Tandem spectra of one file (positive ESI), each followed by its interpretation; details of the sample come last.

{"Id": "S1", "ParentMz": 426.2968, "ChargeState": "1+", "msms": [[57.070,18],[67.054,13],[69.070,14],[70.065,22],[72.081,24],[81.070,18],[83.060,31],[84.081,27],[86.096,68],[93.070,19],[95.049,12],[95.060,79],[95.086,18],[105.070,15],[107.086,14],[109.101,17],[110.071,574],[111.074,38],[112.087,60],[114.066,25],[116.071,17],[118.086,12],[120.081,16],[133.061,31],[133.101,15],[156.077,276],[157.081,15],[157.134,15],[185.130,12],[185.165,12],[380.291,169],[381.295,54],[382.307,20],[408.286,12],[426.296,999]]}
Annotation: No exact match. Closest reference: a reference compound, CCCCCCCCCCCC(=O)NC(Cc1c[nH]cn1)C(=O)O ([M+H]+ 338.2438), shifted by +88.0524 (+C4H8O2). 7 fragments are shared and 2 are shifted. Formula C22H39N3O5, [M+H]+. Treat the relationship as a lead only. Retention 195 s.
Assigned peaks: 426.296 C22H40N3O5+ precursor | 408.286 C22H38N3O4+ | 380.291 C21H38N3O3+ | 156.077 C6H10N3O2+ | 112.087 C5H10N3+ | 110.071 C5H8N3+ | 109.101 C8H13+ | 95.086 C7H11+ | 95.060 C5H7N2+ | 83.060 C4H7N2+ | 81.070 C6H9+ | 67.054 C5H7+ | 57.070 C4H9+

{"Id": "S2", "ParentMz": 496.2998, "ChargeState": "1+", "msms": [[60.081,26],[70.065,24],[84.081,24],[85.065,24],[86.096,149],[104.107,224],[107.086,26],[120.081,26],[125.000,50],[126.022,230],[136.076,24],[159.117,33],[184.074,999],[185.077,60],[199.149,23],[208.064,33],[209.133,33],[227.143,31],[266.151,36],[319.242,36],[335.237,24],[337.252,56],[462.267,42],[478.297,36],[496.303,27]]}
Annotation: Ion C23H47NO8P+, likely [M+H]+ of C23H46NO8P; structure open. Likely class: Glycerophospholipids. Retention 192 s.
Assigned peaks: 496.303 C23H47NO8P+ precursor | 184.074 C5H15NO4P+ | 125.000 C2H6O4P+ | 104.107 C5H14NO+ | 86.096 C5H12N+

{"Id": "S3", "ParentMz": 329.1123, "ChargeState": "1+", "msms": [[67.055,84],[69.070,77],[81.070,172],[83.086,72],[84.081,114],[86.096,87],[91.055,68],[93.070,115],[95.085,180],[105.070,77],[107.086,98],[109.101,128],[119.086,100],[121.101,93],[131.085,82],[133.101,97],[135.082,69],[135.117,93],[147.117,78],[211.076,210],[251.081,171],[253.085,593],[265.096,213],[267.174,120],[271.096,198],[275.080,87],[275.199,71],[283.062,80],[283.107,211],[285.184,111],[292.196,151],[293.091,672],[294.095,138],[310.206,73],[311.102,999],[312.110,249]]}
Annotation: Tentative composition C17H17N2O5+. Retention 203 s.
Assigned peaks: 311.102 C17H15N2O4+ | 293.091 C17H13N2O3+ | 283.107 C16H15N2O3+ | 283.062 C16H11O5+ | 275.080 C17H11N2O2+ | 271.096 C16H15O4+ | 265.096 C16H13N2O2+ | 253.085 C16H13O3+ | 251.081 C15H11N2O2+ | 211.076 C14H11O2+ | 133.101 C10H13+ | 131.085 C10H11+ | 119.086 C9H11+ | 107.086 C8H11+ | 105.070 C8H9+ | 95.085 C7H11+ | 93.070 C7H9+ | 91.055 C7H7+ | 84.081 C5H10N+ | 83.086 C6H11+ | 81.070 C6H9+ | 69.070 C5H9+ | 67.055 C5H7+

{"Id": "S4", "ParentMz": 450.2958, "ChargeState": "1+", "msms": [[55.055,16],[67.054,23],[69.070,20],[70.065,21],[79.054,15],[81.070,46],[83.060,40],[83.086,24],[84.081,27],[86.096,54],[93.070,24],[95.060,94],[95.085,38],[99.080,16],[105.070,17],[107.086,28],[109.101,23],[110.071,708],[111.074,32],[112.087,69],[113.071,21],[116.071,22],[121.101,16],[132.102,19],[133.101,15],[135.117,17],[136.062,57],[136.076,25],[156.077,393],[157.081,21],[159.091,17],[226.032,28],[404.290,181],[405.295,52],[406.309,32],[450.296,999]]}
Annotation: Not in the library, but it fragments like FA 18:2 amide of histidine offset by +31.9898 = +O2. (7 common, 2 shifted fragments) So [M+H]+ of C24H39N3O5. The link is tentative. Retention 201 s.
Assigned peaks: 450.296 C24H40N3O5+ precursor | 404.290 C23H38N3O3+ | 156.077 C6H10N3O2+ | 112.087 C5H10N3+ | 110.071 C5H8N3+ | 95.085 C7H11+ | 95.060 C5H7N2+ | 83.060 C4H7N2+ | 81.070 C6H9+

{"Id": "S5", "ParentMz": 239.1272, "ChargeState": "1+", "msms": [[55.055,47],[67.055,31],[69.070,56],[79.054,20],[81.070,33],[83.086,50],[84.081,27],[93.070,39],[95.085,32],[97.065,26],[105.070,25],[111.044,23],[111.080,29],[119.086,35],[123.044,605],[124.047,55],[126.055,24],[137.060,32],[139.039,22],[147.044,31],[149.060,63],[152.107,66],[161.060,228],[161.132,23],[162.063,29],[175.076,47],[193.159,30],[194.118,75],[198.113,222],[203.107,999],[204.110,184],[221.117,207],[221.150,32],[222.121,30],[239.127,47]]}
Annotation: Ion C13H19O4+, likely [M+H]+ of C13H18O4; structure open. Retention 196 s.
Chance of each structure for C13H18O4 [M+H]+: 7-(3,5-dihydroxyphenyl)heptanoic acid, O=C(O)CCCCCCc1cc(O)cc(O)c1 (in silico), p=0.19 | something else, p=0.81
Assigned peaks: 239.127 C13H19O4+ precursor | 221.117 C13H17O3+ | 203.107 C13H15O2+ | 175.076 C11H11O2+ | 161.060 C10H9O2+ | 149.060 C9H9O2+ | 123.044 C7H7O2+ | 83.086 C6H11+ | 69.070 C5H9+ | 55.055 C4H7+

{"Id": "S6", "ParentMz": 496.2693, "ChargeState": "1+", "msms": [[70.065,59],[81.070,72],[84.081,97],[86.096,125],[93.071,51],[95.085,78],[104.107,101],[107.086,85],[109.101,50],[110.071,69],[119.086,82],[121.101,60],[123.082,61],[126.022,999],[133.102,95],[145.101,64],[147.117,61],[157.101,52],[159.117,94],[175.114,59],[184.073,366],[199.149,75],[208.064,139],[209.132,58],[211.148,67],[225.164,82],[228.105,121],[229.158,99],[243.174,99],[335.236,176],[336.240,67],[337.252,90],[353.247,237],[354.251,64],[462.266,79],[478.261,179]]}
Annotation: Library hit: CC(CCC(=O)NCCS(=O)(=O)O)C1CCC2C3C=CC4CC(=O)CCC4(C)C3CC(O)C12C; C26H41NO6S; [M+H]+. Retention 204 s.
Assigned peaks: 478.261 C26H40NO5S+ | 353.247 C24H33O2+ | 335.236 C24H31O+ | 243.174 C17H23O+ | 229.158 C16H21O+ | 225.164 C17H21+ | 211.148 C16H19+ | 209.132 C16H17+ | 208.064 C7H14NO4S+ (*C(C)CCC(=O)NCCS(=O)(=O)O) | 199.149 C15H19+ | 175.114 C9H19OS+ | 159.117 C12H15+ | 157.101 C12H13+ | 147.117 C11H15+ | 145.101 C11H13+ | 133.102 C10H13+ | 126.022 C2H8NO3S+ | 119.086 C9H11+ | 109.101 C8H13+ | 107.086 C8H11+ | 95.085 C7H11+ | 93.071 C7H9+ | 86.096 C5H12N+ | 81.070 C6H9+ | 70.065 C4H8N+

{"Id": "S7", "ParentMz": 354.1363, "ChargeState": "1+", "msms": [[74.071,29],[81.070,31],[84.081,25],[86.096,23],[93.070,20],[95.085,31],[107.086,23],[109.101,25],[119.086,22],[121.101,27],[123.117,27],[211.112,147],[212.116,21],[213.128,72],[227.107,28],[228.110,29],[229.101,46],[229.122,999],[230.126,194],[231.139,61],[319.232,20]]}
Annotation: No confident match or formula. Retention 191 s.

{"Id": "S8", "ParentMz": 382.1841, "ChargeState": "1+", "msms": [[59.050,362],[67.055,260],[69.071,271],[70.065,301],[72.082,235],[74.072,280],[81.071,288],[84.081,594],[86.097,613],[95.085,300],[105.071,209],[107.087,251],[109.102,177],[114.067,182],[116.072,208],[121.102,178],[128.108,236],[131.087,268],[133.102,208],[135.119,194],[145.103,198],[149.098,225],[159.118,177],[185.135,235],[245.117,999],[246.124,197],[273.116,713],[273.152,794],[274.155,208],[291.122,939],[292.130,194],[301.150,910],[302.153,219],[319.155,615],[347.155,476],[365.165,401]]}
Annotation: Ion formula C19H28NO7+; adduct and structure open. Retention 204 s.
Assigned peaks: 319.155 C18H23O5+ | 291.122 C16H19O5+ | 245.117 C15H17O3+ | 159.118 C12H15+ | 133.102 C10H13+ | 109.102 C8H13+ | 107.087 C8H11+ | 105.071 C8H9+ | 95.085 C7H11+ | 81.071 C6H9+ | 69.071 C5H9+ | 67.055 C5H7+ | 59.050 C3H7O+

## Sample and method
Species: Mus musculus
Acquired on: Q-Exactive
Preparation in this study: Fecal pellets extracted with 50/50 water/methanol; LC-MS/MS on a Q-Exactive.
Run details: material: feces; latitude and longitude as deposited: 32.84 N, 117.26 W; dose: 4 weeks; genotype: LDLR knockout; cage: 10; time: collection 1; extract: 50/50 water/methanol; medium: high-fat diet; treatment: intermittent hypoxia (IHH); setting: In chamber
Project: Mouse Fecal Metabolites
